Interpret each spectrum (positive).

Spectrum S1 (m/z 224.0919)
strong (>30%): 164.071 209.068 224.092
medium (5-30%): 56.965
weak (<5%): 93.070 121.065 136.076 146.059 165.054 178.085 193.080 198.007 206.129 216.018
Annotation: C11H14NO4+; most likely C11H13NO4 as [M+H]+. No structure assigned. Confidence 0.73. tR 0.5 min.
Ranked candidates: Eugenin, COc1cc(O)c2c(=O)cc(C)oc2c1 as [M+NH4]+, p=0.14; COC1=Cc2c1n(CC(O)O)cc(C)c2=O as [M+H]+, p=0.13; not listed, p=0.73
Peak assignments: m/z 224.092 C11H14NO4+ (precursor); m/z 209.068 C10H11NO4+•; m/z 165.054 C9H9O3+ loss of C2H5NO; m/z 164.071 C9H10NO2+ loss of C2H4O2

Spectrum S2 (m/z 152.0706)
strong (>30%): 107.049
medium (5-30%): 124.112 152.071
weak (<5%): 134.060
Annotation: Composition C8H10NO2+; not identified further. Confidence 1.00. tR 0.5 min.
Peak assignments: m/z 152.071 C8H10NO2+ (precursor); m/z 107.049 C7H7O+ loss of CH3NO

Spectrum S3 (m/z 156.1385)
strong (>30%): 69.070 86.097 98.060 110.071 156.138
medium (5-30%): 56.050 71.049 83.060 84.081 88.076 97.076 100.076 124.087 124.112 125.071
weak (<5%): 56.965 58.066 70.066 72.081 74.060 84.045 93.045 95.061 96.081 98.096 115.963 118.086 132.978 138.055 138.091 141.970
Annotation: Composition C9H18NO+; not identified further. Confidence 0.99. tR 0.5 min.
Ranked candidates: N-pent-4-enylbutanamide, C=CCCCNC(=O)CCC as [M+H]+, p=0.31; N-(4-hydroxypentyl)butanamide, CCCC(=O)NCCCC(C)O as [M+H-H2O]+, p=0.08; not listed, p=0.61
Peak assignments: m/z 156.138 C9H18NO+ (precursor); m/z 124.112 C8H14N+ loss of CH4O; m/z 100.076 C5H10NO+ loss of C4H8; m/z 98.060 C5H8NO+ loss of C4H10; m/z 88.076 C4H10NO+ loss of C5H8; m/z 86.097 C5H12N+ loss of C4H6O; m/z 84.081 C5H10N+ loss of C4H8O; m/z 71.049 C4H7O+ loss of C5H11N; m/z 69.070 C5H9+ loss of C4H9NO; m/z 56.050 C3H6N+

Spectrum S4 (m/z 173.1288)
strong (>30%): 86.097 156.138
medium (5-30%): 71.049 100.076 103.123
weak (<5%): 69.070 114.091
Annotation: C8H17N2O2+; most likely C8H16N2O2 as [M+H]+. No structure assigned. Confidence 0.95. tR 0.5 min.
Ranked candidates for C8H16N2O2 [M+H]+: N-(4-acetamidobutyl)acetamide, CC(=O)NCCCCNC(C)=O, p=0.16; not listed, p=0.84
Peak assignments: m/z 103.123 C5H15N2+ loss of C3H2O2; m/z 100.076 C5H10NO+ loss of C3H7NO; m/z 86.097 C5H12N+ loss of C3H5NO2; m/z 71.049 C4H7O+

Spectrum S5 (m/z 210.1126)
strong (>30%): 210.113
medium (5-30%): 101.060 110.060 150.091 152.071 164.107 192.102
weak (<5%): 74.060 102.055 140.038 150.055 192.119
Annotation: Composition C11H16NO3+; not identified further. Confidence 0.99. tR 0.5 min.
Peak assignments: m/z 210.113 C11H16NO3+ (precursor); m/z 192.102 C11H14NO2+ loss of H2O; m/z 164.107 C10H14NO+ loss of CH2O2; m/z 152.071 C8H10NO2+ loss of C3H6O; m/z 150.091 C9H12NO+ loss of C2H4O2; m/z 150.055 C8H8NO2+ loss of C3H8O; m/z 110.060 C6H8NO+; m/z 102.055 C4H8NO2+; m/z 101.060 C5H9O2+; m/z 74.060 C3H8NO+

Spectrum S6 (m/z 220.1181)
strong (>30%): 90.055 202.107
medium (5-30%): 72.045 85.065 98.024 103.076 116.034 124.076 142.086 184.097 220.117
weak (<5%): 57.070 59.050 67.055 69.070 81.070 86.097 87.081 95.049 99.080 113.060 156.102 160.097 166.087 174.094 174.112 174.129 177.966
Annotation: C9H17NO5, seen as [M+H]+. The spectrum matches pantothenic acid, CC(C)(CO)C(O)C(=O)NCCC(=O)O (MSI level 2). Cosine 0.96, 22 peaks. tR 0.5 min.
Peak assignments: m/z 220.117 C9H18NO5+ (precursor); m/z 202.107 C9H16NO4+ loss of H2O; m/z 184.097 C9H14NO3+ loss of 2 H2O; m/z 174.112 C8H16NO3+ loss of CH2O2; m/z 166.087 C9H12NO2+ loss of 3 H2O; m/z 160.097 C7H14NO3+ loss of C2H4O2; m/z 156.102 C8H14NO2+ loss of CH2O2 + H2O; m/z 142.086 C7H12NO2+ loss of C2H6O3; m/z 124.076 C7H10NO+ loss of C2H8O4; m/z 116.034 C4H6NO3+; m/z 113.060 C6H9O2+; m/z 103.076 C5H11O2+; m/z 98.024 C4H4NO2+; m/z 95.049 C6H7O+; m/z 90.055 C3H8NO2+; m/z 87.081 C5H11O+; m/z 86.097 C5H12N+; m/z 85.065 C5H9O+; m/z 72.045 C3H6NO+; m/z 69.070 C5H9+; m/z 67.055 C5H7+; m/z 59.050 C3H7O+; m/z 57.070 C4H9+

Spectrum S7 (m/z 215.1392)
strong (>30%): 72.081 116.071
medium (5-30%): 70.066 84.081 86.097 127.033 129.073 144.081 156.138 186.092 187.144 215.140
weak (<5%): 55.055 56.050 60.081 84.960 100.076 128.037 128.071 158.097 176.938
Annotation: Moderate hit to Valylproline, O=C(O)C1CCCN1C(=O)C(N)C(C)C; C10H18N2O3 as [M+H]+. The formula is firmer than the structure. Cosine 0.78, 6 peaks. tR 0.5 min.
Peak assignments: m/z 215.140 C10H19N2O3+ (precursor); m/z 116.071 C5H10NO2+ loss of C5H9NO; m/z 86.097 C5H12N+; m/z 84.081 C5H10N+; m/z 72.081 C4H10N+; m/z 70.066 C4H8N+; m/z 55.055 C4H7+

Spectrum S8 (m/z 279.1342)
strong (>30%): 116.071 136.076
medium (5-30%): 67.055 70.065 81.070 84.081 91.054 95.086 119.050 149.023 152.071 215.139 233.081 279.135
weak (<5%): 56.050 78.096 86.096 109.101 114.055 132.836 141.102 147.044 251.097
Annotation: C14H18N2O4, [M+H]+: tyrosyl-proline or an isomer (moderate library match). NC(Cc1ccc(O)cc1)C(=O)N1CCCC1C(=O)O. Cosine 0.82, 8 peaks. tR 0.6 min.
Peak assignments: m/z 279.135 C14H19N2O4+ (precursor); m/z 149.023 C8H5O3+; m/z 147.044 C9H7O2+; m/z 136.076 C8H10NO+; m/z 119.050 C8H7O+; m/z 116.071 C5H10NO2+; m/z 114.055 C5H8NO2+; m/z 91.054 C7H7+; m/z 86.096 C5H12N+; m/z 70.065 C4H8N+

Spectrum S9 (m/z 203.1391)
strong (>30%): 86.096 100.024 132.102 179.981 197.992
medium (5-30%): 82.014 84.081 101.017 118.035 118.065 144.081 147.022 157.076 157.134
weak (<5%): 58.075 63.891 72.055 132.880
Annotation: C9H19N2O3+; most likely C9H18N2O3 as [M+H]+. No structure assigned. Confidence 0.92. tR 0.6 min.
Ranked candidates for C9H18N2O3 [M+H]+: Ala-Ile, CCC(C)C(NC(=O)C(C)N)C(=O)O, p=0.08; Ala-Leu, CC(C)CC(NC(=O)C(C)N)C(=O)O, p=0.05; not listed, p=0.87
Peak assignments: m/z 157.134 C8H17N2O+ loss of CH2O2; m/z 132.102 C6H14NO2+ loss of C3H5NO; m/z 118.065 C8H8N+ loss of CH11NO3; m/z 86.096 C5H12N+; m/z 84.081 C5H10N+

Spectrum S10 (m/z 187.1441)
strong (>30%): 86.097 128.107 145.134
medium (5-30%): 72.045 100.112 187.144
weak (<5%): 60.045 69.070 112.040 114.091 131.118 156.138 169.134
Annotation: Putatively N-(5-acetamidopentyl)acetamide (C9H18N2O2, [M+H]+): O=C(C)NCCCCCNC(C)=O. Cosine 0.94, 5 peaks. tR 0.6 min.
Peak assignments: m/z 187.144 C9H19N2O2+ (precursor); m/z 169.134 C9H17N2O+ loss of H2O; m/z 145.134 C7H17N2O+ loss of C2H2O; m/z 128.107 C7H14NO+ loss of C2H5NO; m/z 86.097 C5H12N+; m/z 72.045 C3H6NO+; m/z 69.070 C5H9+; m/z 60.045 C2H6NO+

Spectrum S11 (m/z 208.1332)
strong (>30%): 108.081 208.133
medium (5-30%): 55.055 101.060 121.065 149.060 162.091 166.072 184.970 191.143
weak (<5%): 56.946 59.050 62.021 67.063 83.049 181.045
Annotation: Composition C12H18NO2+; not identified further. Confidence 0.99. tR 0.6 min.
Peak assignments: m/z 208.133 C12H18NO2+ (precursor); m/z 162.091 C10H12NO+ loss of C2H6O; m/z 149.060 C9H9O2+ loss of C3H9N; m/z 121.065 C8H9O+ loss of C4H9NO; m/z 108.081 C7H10N+; m/z 101.060 C5H9O2+; m/z 83.049 C5H7O+; m/z 59.050 C3H7O+; m/z 55.055 C4H7+

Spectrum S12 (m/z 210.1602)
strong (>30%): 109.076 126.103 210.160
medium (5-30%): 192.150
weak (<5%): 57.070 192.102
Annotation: C11H20N3O+; most likely C11H19N3O as [M+H]+. No structure assigned. Confidence 0.99. tR 0.7 min.
Peak assignments: m/z 210.160 C11H20N3O+ (precursor); m/z 192.150 C11H18N3+ loss of H2O; m/z 126.103 C6H12N3+ loss of C5H8O; m/z 109.076 C6H9N2+

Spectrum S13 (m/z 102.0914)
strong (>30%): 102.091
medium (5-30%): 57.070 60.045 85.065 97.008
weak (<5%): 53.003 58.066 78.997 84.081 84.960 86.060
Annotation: Composition C5H12NO+; not identified further. Confidence 1.00. tR 0.7 min.
Peak assignments: m/z 102.091 C5H12NO+ (precursor); m/z 85.065 C5H9O+ loss of NH3; m/z 60.045 C2H6NO+ loss of C3H6; m/z 57.070 C4H9+ loss of CH3NO

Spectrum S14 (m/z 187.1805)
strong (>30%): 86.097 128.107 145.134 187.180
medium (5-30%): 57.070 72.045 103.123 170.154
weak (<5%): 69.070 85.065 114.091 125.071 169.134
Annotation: C10H23N2O+; most likely C10H22N2O as [M+H]+. No structure assigned. Confidence 0.96. tR 0.8 min.
Peak assignments: m/z 187.180 C10H23N2O+ (precursor); m/z 170.154 C10H20NO+ loss of NH3; m/z 145.134 C7H17N2O+ loss of C3H6; m/z 128.107 C7H14NO+ loss of C3H9N; m/z 114.091 C6H12NO+ loss of C4H11N; m/z 103.123 C5H15N2+ loss of C5H8O; m/z 86.097 C5H12N+; m/z 85.065 C5H9O+; m/z 72.045 C3H6NO+; m/z 57.070 C4H9+

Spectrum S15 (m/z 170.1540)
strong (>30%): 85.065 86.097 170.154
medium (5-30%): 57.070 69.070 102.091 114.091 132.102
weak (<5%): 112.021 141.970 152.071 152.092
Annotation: Composition C10H20NO+; not identified further. Confidence 1.00. tR 0.9 min.
Peak assignments: m/z 170.154 C10H20NO+ (precursor); m/z 114.091 C6H12NO+ loss of C4H8; m/z 102.091 C5H12NO+ loss of C5H8; m/z 86.097 C5H12N+ loss of C5H8O; m/z 85.065 C5H9O+ loss of C5H11N; m/z 69.070 C5H9+; m/z 57.070 C4H9+

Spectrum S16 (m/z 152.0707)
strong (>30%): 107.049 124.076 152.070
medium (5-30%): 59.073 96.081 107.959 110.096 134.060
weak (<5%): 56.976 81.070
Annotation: Composition C8H10NO2+; not identified further. Confidence 1.00. tR 0.9 min.
Peak assignments: m/z 152.070 C8H10NO2+ (precursor); m/z 134.060 C8H8NO+ loss of H2O; m/z 124.076 C7H10NO+ loss of CO; m/z 107.049 C7H7O+ loss of CH3NO; m/z 96.081 C6H10N+ loss of C2O2; m/z 81.070 C6H9+ loss of C2HNO2

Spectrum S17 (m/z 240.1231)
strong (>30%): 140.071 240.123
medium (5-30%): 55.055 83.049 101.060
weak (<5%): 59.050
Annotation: Composition C12H18NO4+; not identified further. Confidence 0.99. tR 0.9 min.
Ranked candidates for C12H17NO4 [M+H]+: CCc1c(O)c(=O)ccn1CCCCC(=O)O (in silico), p=0.17; not listed, p=0.83
Peak assignments: m/z 240.123 C12H18NO4+ (precursor); m/z 140.071 C7H10NO2+; m/z 101.060 C5H9O2+; m/z 83.049 C5H7O+; m/z 55.055 C4H7+

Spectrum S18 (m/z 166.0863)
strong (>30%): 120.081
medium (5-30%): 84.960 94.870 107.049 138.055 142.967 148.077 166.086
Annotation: C9H12NO2+; most likely C9H11NO2 as [M+H]+. No structure assigned. Confidence 0.97. tR 1.0 min.
Ranked candidates for C9H11NO2 [M+H]+: Phenylalanine, NC(Cc1ccccc1)C(=O)O, p=0.37; not listed, p=0.63
Peak assignments: m/z 166.086 C9H12NO2+ (precursor); m/z 138.055 C7H8NO2+ loss of C2H4; m/z 120.081 C8H10N+ loss of CH2O2; m/z 107.049 C7H7O+ loss of C2H5NO

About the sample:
Source given for the study: environmental samples
MS platform: Q Exactive
Method: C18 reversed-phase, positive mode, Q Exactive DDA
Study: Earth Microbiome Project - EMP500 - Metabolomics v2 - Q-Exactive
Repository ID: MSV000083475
